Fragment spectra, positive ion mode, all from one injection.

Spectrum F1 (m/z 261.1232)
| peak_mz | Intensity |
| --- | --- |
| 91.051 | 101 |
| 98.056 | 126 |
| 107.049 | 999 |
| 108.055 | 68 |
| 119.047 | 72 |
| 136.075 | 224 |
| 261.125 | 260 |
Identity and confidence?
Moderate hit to cyclo(tyrosyl-prolyl), O=C1C(Cc2ccc(O)cc2)N=C(O)C2CCCN12; C14H16N2O3 as [M+H]+. The formula is firmer than the structure. tR 5.7 min.
Peak formulas, by exact mass: 91.051 = C2H7N2O2+; 107.049 = C7H7O+; 119.047 = C8H7O+; 136.075 = C8H10NO+; 261.125 = precursor

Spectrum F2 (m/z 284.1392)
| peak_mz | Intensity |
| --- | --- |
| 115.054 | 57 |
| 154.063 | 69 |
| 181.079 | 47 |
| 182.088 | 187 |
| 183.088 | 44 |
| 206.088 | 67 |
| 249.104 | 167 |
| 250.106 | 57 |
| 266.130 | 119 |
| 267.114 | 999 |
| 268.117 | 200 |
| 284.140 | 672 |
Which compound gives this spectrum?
Likely formula C16H17N3O2 ([M+H]+, ion C16H18N3O2+). Class: Harmala alkaloids. Estimated probability 0.99. tR 6.5 min.
Peak formulas, by exact mass: 115.054 = C9H7+; 154.063 = C11H8N+; 249.104 = C16H13N2O+; 266.130 = C16H16N3O+; 267.114 = C16H15N2O2+; 284.140 = precursor
Structure candidates for C16H17N3O2 [M+H]+, most likely first: NC(=O)C(CCO)Cc1nccc2c1[nH]c1ccccc12 (in silico), p=0.16; other, p=0.84

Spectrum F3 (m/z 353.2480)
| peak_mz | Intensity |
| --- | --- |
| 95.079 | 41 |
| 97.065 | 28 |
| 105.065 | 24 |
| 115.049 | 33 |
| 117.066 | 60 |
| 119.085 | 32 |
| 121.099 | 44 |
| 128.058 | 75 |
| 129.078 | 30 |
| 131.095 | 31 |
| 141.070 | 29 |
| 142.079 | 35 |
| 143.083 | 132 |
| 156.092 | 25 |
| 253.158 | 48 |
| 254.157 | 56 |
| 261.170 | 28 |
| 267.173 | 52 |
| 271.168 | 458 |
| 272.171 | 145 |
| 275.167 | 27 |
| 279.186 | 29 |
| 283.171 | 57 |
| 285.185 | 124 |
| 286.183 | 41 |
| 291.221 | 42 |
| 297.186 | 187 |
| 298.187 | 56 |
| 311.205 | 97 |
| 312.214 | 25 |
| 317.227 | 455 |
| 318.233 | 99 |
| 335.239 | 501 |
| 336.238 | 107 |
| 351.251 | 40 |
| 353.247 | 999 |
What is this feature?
Composition C24H33O2+; not identified further. Estimated probability 0.97. tR 15.0 min.
Peak formulas, by exact mass: 97.065 = C6H9O+; 119.085 = C9H11+; 121.099 = C9H13+; 141.070 = C11H9+; 143.083 = C11H11+; 253.158 = C18H21O+; 267.173 = C19H23O+; 271.168 = C18H23O2+; 285.185 = C19H25O2+; 297.186 = C20H25O2+; 317.227 = C24H29+; 335.239 = C24H31O+; 353.247 = precursor

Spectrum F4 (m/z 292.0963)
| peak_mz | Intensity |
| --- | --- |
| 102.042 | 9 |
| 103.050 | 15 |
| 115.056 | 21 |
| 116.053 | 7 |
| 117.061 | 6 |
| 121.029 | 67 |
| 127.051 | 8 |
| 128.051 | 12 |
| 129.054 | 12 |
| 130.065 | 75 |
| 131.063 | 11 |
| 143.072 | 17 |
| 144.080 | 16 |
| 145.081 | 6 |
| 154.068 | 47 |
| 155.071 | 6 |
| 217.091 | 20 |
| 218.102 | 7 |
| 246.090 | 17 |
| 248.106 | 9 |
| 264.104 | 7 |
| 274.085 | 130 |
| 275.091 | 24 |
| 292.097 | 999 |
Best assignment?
Likely formula C18H13NO3 ([M+H]+, ion C18H14NO3+). Estimated probability 0.93. tR 7.8 min.
Peak formulas, by exact mass: 121.029 = C7H5O2+; 130.065 = C9H8N+; 144.080 = C10H10N+; 246.090 = C17H12NO+; 248.106 = C17H14NO+; 274.085 = C18H12NO2+; 292.097 = precursor

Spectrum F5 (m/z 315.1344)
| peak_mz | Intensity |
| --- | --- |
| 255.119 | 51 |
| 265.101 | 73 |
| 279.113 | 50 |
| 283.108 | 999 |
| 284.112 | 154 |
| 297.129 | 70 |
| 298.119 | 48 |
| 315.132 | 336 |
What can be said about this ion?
Likely formula C17H18N2O4 ([M+H]+, ion C17H19N2O4+). Estimated probability 0.93. tR 7.3 min.
Peak formulas, by exact mass: 279.113 = C17H15N2O2+; 283.108 = C16H15N2O3+; 315.132 = precursor
Structure candidates for C17H18N2O4 [M+H]+, most likely first: DMCM, CCc1c(C(=O)OC)ncc2[nH]c3cc(OC)c(OC)cc3c12, p=0.30; COC(=O)c1nn(-c2ccc(OC)cc2)c2c1C(=O)CCCC2, p=0.03; COC(=O)c1c(C)nc(C)c(C(=O)OC)c1-c1ccc(N)cc1, p=0.03; CCOC(=O)c1ncc2[nH]c3cccc(CO)c3c2c1COC, p=0.03; other, p=0.61

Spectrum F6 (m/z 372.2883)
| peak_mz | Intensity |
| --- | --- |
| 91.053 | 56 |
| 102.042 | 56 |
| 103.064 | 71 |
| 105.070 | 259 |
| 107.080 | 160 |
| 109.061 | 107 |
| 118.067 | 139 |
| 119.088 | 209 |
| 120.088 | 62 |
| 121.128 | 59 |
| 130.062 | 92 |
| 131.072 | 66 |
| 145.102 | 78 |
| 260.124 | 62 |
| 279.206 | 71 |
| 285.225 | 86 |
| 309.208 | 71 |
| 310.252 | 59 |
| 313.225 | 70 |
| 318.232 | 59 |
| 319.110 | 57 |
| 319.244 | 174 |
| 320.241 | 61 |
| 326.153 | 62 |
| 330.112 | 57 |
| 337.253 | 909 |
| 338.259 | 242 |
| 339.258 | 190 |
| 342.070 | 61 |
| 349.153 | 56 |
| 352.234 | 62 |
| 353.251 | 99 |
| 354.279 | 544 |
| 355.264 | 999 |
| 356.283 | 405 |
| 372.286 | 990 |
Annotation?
Best ion formula, uncertain: C24H38NO2+. Estimated probability 0.76. tR 17.7 min.
Peak formulas, by exact mass: 91.053 = C7H7+; 105.070 = C8H9+; 145.102 = C11H13+; 279.206 = C21H27+; 310.252 = C22H32N+; 319.244 = C24H31+; 337.253 = C24H33O+; 354.279 = C24H36NO+; 355.264 = C24H35O2+; 372.286 = precursor

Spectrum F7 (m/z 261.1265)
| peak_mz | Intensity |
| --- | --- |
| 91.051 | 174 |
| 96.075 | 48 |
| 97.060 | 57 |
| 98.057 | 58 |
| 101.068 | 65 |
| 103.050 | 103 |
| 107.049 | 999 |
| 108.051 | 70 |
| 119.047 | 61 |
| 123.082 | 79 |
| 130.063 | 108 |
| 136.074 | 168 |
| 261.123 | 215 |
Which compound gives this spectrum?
cyclo(tyrosyl-prolyl), O=C1NC(Cc2ccc(O)cc2)C(=O)N2CCCC12 or a close isomer (C14H16N2O3, [M+H]+). Class: Carboxylic acids and derivatives. Estimated probability 0.95. tR 5.4 min.
Peak formulas, by exact mass: 91.051 = C2H7N2O2+; 103.050 = C3H7N2O2+; 107.049 = C7H7O+; 119.047 = C8H7O+; 130.063 = C9H8N+; 136.074 = C8H10NO+; 261.123 = precursor
Structure candidates for C14H16N2O3 [M+H]+, most likely first: cyclo(tyrosyl-prolyl), O=C1NC(Cc2ccc(O)cc2)C(=O)N2CCCC12, p=0.95; other, p=0.05

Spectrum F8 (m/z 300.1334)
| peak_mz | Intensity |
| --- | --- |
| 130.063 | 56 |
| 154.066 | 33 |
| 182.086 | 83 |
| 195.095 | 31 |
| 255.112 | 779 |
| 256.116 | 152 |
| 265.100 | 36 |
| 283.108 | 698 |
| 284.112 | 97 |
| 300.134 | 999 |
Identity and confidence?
Likely formula C16H17N3O3 ([M+H]+, ion C16H18N3O3+). Estimated probability 0.96. tR 6.2 min.
Peak formulas, by exact mass: 130.063 = C9H8N+; 154.066 = C11H8N+; 255.112 = C15H15N2O2+; 283.108 = C16H15N2O3+; 300.134 = precursor

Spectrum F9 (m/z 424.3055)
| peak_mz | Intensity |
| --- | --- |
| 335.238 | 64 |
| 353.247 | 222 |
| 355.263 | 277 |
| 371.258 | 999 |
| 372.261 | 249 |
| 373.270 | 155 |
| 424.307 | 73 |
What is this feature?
Composition C24H42NO5+; not identified further. Class: Steroids and steroid derivatives. Estimated probability 1.00. tR 16.4 min.
Peak formulas, by exact mass: 335.238 = C24H31O+; 353.247 = C24H33O2+; 371.258 = C24H35O3+

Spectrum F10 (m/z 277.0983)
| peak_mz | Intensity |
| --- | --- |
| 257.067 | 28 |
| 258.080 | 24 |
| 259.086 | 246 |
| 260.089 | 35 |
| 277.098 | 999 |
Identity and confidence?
Likely formula C17H12N2O2 ([M+H]+, ion C17H13N2O2+). Estimated probability 0.95. tR 17.9 min.
Peak formulas, by exact mass: 259.086 = C17H11N2O+; 277.098 = precursor

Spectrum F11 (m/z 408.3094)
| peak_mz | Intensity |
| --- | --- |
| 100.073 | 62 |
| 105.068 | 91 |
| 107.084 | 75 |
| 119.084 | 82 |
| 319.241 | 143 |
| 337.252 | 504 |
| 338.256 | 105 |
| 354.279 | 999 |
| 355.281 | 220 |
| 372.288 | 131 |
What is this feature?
Composition C24H42NO4+; not identified further. Class: Steroids and steroid derivatives. Estimated probability 1.00. tR 14.4 min.
Peak formulas, by exact mass: 105.068 = C8H9+; 107.084 = C8H11+; 119.084 = C9H11+; 319.241 = C24H31+; 337.252 = C24H33O+; 354.279 = C24H36NO+; 372.288 = C24H38NO2+

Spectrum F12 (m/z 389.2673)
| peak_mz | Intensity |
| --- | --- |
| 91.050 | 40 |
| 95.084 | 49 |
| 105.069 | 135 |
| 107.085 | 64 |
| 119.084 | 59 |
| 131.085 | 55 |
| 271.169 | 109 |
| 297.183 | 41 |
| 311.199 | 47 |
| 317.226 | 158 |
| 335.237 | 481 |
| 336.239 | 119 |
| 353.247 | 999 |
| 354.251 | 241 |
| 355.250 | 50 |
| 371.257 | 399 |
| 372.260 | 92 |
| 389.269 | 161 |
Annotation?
Composition C24H37O4+; not identified further. Estimated probability 1.00. tR 15.0 min.
Peak formulas, by exact mass: 95.084 = C7H11+; 105.069 = C8H9+; 107.085 = C8H11+; 119.084 = C9H11+; 131.085 = C10H11+; 271.169 = C18H23O2+; 311.199 = C21H27O2+; 317.226 = C24H29+; 335.237 = C24H31O+; 353.247 = C24H33O2+; 371.257 = C24H35O3+; 389.269 = precursor

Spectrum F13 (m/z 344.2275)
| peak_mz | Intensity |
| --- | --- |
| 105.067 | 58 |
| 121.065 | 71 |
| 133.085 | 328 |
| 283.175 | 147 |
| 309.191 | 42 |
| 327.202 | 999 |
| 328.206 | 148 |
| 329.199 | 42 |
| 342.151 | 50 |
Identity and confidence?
C14H30O8, seen as [M+NH4]+; assigned to heptaethylene glycol, OCCOCCOCCOCCOCCOCCOCCO. Class: Organooxygen compounds. Estimated probability 0.92. tR 6.2 min.
Peak formulas, by exact mass: 121.065 = C8H9O+; 133.085 = C6H13O3+; 283.175 = C12H27O7+; 309.191 = C14H29O7+; 327.202 = C14H31O8+
Structure candidates for C14H30O8 [M+NH4]+, most likely first: heptaethylene glycol, OCCOCCOCCOCCOCCOCCOCCO, p=0.92; other, p=0.08

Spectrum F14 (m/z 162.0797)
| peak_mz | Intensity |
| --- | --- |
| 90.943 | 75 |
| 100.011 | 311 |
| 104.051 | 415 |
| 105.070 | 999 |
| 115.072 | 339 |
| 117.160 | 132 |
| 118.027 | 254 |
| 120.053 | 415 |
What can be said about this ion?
Unassigned. tR 8.3 min.

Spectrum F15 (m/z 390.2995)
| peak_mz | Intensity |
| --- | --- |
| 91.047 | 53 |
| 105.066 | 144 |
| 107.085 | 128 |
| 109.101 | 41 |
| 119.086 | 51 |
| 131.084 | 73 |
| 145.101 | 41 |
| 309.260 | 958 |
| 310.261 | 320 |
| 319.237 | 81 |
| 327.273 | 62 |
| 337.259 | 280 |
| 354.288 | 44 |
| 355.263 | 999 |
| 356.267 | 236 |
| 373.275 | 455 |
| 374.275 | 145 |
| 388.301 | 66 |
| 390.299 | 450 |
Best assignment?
Composition C24H40NO3+; not identified further. Class: Steroids and steroid derivatives. Estimated probability 0.99. tR 16.1 min.
Peak formulas, by exact mass: 107.085 = C8H11+; 109.101 = C8H13+; 119.086 = C9H11+; 131.084 = C10H11+; 145.101 = C11H13+; 319.237 = C24H31+; 355.263 = C24H35O2+; 373.275 = C24H37O3+; 390.299 = precursor

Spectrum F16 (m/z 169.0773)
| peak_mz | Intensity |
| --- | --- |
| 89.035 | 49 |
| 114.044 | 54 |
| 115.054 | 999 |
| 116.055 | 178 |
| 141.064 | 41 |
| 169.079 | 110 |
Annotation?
Likely formula C11H8N2 ([M+H]+, ion C11H9N2+). Estimated probability 0.90. tR 6.4 min.
Peak formulas, by exact mass: 115.054 = C9H7+
Structure candidates for C11H8N2 [M+H]+, most likely first: Norharman, c1ccc2c(c1)[nH]c1cnccc12, p=0.06; Carboline, c1ccc2c(c1)[nH]c1ncccc12, p=0.05; other, p=0.89

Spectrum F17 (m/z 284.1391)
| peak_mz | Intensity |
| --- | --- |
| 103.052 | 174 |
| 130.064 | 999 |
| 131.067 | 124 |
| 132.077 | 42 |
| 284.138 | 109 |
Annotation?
Composition C16H18N3O2+; not identified further. Estimated probability 1.00. tR 9.3 min.
Peak formulas, by exact mass: 103.052 = C8H7+; 130.064 = C9H8N+; 132.077 = C4H10N3O2+; 284.138 = precursor

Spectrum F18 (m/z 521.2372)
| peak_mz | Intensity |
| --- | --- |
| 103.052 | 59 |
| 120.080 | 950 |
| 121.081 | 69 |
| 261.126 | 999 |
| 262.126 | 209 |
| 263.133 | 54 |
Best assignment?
Composition C28H33N4O6+; not identified further. Class: Carboxylic acids and derivatives. Estimated probability 0.98. tR 6.7 min.
Peak formulas, by exact mass: 103.052 = C8H7+; 120.080 = C8H10N+; 261.126 = C19H17O+; 263.133 = C9H19N4O5+

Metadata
Organism or sample type: Bacteria (unidentified marine isolate)
Instrument: micrOTOF-Q II
Insecticidal activity class: C
Medium: A1 liquid medium
Material: bacterial culture extract
Extract: ethyl acetate
Method: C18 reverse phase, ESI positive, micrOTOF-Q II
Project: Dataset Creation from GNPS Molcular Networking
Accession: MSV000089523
